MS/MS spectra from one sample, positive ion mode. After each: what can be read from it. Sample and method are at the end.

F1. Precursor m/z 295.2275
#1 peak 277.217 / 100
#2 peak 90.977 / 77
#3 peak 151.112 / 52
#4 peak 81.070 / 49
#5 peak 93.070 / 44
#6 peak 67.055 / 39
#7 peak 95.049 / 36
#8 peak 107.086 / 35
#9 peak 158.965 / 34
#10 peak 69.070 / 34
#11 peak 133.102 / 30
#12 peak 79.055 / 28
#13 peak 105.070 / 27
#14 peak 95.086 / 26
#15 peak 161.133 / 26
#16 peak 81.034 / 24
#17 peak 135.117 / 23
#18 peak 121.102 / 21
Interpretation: Fragments: 277.217 C18H29O2+, 151.112 C10H15O+, 81.070 C6H9+. Composition C18H31O3+; not identified further. Observed at 339 s.

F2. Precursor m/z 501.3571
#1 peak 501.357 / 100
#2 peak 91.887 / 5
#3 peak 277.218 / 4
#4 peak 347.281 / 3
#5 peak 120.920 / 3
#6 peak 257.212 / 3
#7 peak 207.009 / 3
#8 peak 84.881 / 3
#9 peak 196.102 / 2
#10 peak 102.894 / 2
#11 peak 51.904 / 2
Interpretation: Not annotated. Observed at 362 s.

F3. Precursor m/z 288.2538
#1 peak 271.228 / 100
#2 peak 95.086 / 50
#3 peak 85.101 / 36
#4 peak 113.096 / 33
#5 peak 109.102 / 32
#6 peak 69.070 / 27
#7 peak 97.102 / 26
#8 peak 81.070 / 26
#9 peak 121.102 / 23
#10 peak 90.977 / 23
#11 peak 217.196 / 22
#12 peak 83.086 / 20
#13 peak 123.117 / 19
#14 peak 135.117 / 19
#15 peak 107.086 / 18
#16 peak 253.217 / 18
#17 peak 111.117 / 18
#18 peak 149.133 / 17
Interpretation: Peaks explained: 271.228 C16H31O3+, 113.096 C7H13O+, 109.102 C8H13+, 95.086 C7H11+, 85.101 C6H13+, 69.070 C5H9+. Composition C16H34NO3+; not identified further. Observed at 331 s.

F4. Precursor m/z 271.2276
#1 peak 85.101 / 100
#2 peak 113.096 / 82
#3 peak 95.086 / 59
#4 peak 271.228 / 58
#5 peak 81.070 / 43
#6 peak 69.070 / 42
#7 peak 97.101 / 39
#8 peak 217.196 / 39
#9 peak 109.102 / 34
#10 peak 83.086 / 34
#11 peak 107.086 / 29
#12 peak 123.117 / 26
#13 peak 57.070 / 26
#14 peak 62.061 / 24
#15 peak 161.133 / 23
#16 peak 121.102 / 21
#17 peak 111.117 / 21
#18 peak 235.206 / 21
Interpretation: Assigned ions: 113.096 C7H13O+, 95.086 C7H11+, 85.101 C6H13+. C16H31O3+; most likely C16H30O3 as [M+H]+. No structure assigned. Observed at 329 s.
Chance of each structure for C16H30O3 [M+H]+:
- 10-keto palmitic acid, CCCCCCC(=O)CCCCCCCCC(=O)O: 30%
- other: 70%

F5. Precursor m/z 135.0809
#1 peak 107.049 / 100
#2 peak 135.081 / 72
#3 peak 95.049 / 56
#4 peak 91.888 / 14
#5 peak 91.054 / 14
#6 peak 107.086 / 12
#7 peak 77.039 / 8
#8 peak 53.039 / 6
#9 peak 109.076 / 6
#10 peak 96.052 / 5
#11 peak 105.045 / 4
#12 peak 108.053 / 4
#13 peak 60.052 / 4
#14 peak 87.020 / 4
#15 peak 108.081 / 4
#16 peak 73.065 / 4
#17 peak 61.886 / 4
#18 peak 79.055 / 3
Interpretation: Assigned ions: 107.086 C8H11+, 107.049 C7H7O+, 95.049 C6H7O+, 91.054 C7H7+. Composition C9H11O+; not identified further. Class: Phenol ethers. Observed at 376 s.

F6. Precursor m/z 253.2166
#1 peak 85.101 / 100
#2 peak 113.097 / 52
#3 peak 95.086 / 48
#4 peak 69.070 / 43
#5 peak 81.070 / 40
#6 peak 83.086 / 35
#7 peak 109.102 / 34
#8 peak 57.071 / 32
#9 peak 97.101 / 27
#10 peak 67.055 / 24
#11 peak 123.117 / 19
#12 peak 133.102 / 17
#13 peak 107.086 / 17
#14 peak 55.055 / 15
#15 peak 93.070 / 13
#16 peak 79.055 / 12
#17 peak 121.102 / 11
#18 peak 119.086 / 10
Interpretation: Fragment formulas: 113.097 C7H13O+, 95.086 C7H11+, 85.101 C6H13+. Composition C16H29O2+; not identified further. Observed at 330 s.

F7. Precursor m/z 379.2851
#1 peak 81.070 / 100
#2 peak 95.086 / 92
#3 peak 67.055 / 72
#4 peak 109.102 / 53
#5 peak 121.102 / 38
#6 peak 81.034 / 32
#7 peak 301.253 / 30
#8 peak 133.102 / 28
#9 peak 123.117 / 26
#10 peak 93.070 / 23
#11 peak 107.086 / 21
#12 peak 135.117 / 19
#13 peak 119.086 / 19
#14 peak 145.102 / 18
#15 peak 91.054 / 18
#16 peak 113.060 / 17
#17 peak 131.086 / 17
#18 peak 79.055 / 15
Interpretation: Peaks explained: 95.086 C7H11+, 81.070 C6H9+. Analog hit: Methyl Deoxycholate | COC(=O)CCC(C)C1CCC2C3CCC4CC(O)CCC4(C)C3CC(O)C12C | [M+H]+ | delta -28.0313 | -C2H4. That gives C23H38O4 ([M+H]+). The link is tentative. Observed at 331 s.

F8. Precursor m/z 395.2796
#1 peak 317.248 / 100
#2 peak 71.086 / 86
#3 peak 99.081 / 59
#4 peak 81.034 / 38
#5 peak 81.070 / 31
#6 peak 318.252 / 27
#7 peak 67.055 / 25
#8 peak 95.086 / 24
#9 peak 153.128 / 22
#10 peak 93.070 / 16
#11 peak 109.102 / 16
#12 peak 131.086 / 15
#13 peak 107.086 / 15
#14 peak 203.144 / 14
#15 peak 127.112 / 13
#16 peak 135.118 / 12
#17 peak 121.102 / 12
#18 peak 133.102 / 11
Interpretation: C23H39O5+; most likely C23H38O5 as [M+H]+. No structure assigned. This ion alone may not settle the call. Observed at 336 s.

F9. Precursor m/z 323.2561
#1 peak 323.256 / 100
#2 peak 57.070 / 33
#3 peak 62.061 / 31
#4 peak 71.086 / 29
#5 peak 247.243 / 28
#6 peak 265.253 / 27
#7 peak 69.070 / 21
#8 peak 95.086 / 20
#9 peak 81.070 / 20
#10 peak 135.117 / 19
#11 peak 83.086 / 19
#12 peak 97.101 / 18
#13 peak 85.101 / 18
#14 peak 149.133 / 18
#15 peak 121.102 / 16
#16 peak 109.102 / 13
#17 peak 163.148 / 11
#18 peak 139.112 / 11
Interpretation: C18H36NaO3+; most likely C18H36O3 as [M+Na]+. No structure assigned. Class: Fatty Acyls. This ion alone may not settle the call. Observed at 353 s.

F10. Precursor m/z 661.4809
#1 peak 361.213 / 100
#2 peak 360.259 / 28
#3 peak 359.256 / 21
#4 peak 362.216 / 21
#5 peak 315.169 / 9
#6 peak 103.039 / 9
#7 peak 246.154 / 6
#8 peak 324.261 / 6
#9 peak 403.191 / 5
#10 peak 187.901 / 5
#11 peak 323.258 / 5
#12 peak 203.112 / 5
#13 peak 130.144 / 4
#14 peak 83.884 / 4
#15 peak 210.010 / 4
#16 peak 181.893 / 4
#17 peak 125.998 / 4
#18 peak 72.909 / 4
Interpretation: Unassigned. Observed at 357 s.

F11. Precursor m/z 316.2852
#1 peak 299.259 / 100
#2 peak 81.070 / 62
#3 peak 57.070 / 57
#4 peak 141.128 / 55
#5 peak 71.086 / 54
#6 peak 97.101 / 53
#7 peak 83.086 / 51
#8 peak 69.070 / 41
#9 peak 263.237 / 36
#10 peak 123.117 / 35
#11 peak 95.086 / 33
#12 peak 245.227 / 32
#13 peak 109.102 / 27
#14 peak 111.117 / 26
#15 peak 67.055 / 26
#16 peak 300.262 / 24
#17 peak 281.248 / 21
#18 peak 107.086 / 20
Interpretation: Peaks explained: 299.259 C18H35O3+, 141.128 C9H17O+, 97.101 C7H13+, 81.070 C6H9+, 71.086 C5H11+, 57.070 C4H9+. Composition C18H38NO3+; not identified further. Observed at 364 s.

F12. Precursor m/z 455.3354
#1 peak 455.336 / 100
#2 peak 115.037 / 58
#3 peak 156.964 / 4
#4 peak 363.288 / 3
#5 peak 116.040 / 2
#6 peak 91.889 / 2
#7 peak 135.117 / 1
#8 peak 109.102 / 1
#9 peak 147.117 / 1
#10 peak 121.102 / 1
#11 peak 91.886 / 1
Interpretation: Fragment formulas: 363.288 C21H40NaO3+, 115.037 C3H8NaO3+. C24H48NaO6+; most likely C24H48O6 as [M+Na]+. No structure assigned. Observed at 355 s.

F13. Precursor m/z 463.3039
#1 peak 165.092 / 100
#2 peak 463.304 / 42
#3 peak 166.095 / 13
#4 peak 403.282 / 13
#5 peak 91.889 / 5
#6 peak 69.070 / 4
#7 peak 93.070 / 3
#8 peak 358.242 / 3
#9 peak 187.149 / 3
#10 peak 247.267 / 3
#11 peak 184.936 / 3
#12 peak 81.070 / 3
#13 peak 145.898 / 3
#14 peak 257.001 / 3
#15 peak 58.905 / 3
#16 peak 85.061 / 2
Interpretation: C25H44NaO6+; most likely C25H44O6 as [M+Na]+. No structure assigned. This ion alone may not settle the call. Observed at 373 s.

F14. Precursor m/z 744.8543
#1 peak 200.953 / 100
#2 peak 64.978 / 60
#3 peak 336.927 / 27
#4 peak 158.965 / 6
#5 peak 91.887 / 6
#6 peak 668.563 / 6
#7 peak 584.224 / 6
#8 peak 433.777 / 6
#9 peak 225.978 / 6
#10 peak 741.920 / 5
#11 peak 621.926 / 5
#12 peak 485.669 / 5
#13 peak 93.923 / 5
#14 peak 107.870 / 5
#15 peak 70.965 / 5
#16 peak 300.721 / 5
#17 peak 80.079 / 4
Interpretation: Unknown. Observed at 377 s.

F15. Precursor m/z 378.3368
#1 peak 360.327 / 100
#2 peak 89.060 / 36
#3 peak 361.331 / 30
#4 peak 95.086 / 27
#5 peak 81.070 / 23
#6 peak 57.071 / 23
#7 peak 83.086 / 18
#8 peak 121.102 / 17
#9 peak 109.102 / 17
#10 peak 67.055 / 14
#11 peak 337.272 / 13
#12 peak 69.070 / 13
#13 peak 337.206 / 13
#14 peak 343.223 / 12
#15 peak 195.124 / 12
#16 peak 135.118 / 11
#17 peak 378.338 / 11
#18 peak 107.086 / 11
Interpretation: Assigned ions: 360.327 C24H42NO+, 95.086 C7H11+. Composition C24H44NO2+; not identified further. Observed at 364 s.

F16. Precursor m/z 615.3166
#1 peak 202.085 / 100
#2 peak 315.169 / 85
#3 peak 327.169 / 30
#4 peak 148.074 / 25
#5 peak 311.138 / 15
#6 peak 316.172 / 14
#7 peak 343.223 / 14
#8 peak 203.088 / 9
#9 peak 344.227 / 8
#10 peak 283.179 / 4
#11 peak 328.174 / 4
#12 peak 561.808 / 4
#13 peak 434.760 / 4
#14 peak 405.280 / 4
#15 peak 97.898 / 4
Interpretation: Main product ions: 327.169 C17H24N2NaO3+, 315.169 C16H24N2NaO3+, 202.085 C10H13NNaO2+. C33H44N4NaO6+; most likely C33H44N4O6 as [M+Na]+. No structure assigned. Observed at 340 s.
Chance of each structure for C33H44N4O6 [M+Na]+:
- C=CC1=C(C)C(Cc2[nH]c(CC3=C(CCC(=O)O)C(C)C(=CC4NC(=O)C(C)C4CC)N3)c(CCC(=O)O)c2C)NC1=O: 14%
- other: 86%

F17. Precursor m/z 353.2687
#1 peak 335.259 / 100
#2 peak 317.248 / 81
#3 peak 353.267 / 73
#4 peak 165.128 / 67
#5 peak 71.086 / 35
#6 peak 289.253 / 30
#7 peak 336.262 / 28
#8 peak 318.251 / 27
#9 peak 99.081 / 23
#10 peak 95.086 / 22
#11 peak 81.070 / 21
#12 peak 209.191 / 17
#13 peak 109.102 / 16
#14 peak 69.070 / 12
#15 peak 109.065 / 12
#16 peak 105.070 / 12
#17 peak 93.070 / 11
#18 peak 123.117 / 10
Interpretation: No annotation. Observed at 344 s.

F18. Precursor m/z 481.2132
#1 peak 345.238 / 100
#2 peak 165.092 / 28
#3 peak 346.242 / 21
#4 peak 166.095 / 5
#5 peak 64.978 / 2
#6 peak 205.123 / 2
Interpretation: No confident match or formula. Observed at 361 s.

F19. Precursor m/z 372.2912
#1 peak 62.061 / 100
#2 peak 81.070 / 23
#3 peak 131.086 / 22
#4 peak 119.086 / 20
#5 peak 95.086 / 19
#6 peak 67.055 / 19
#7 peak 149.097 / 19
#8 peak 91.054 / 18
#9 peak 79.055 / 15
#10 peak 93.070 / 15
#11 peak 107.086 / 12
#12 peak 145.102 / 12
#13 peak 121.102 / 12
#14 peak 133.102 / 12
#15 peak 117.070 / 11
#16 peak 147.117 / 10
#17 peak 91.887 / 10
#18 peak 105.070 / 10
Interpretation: Assigned ions: 81.070 C6H9+, 62.061 C2H8NO+. Level 3: NAE 22:6 | C24H37NO2 | [M+H]+. Observed at 353 s.

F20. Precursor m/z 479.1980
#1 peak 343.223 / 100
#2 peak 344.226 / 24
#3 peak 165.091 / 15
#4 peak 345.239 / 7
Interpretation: Unknown. Observed at 366 s.

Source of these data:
Sample origin: Homo sapiens
Mass spectrometer: Q Exactive
Preparation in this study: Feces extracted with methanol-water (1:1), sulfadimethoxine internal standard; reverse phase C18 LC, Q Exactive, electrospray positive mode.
Material form: aqueous
Treatment: omnivore diet
Extract: methanol-water (1:1)
Material: feces
Method: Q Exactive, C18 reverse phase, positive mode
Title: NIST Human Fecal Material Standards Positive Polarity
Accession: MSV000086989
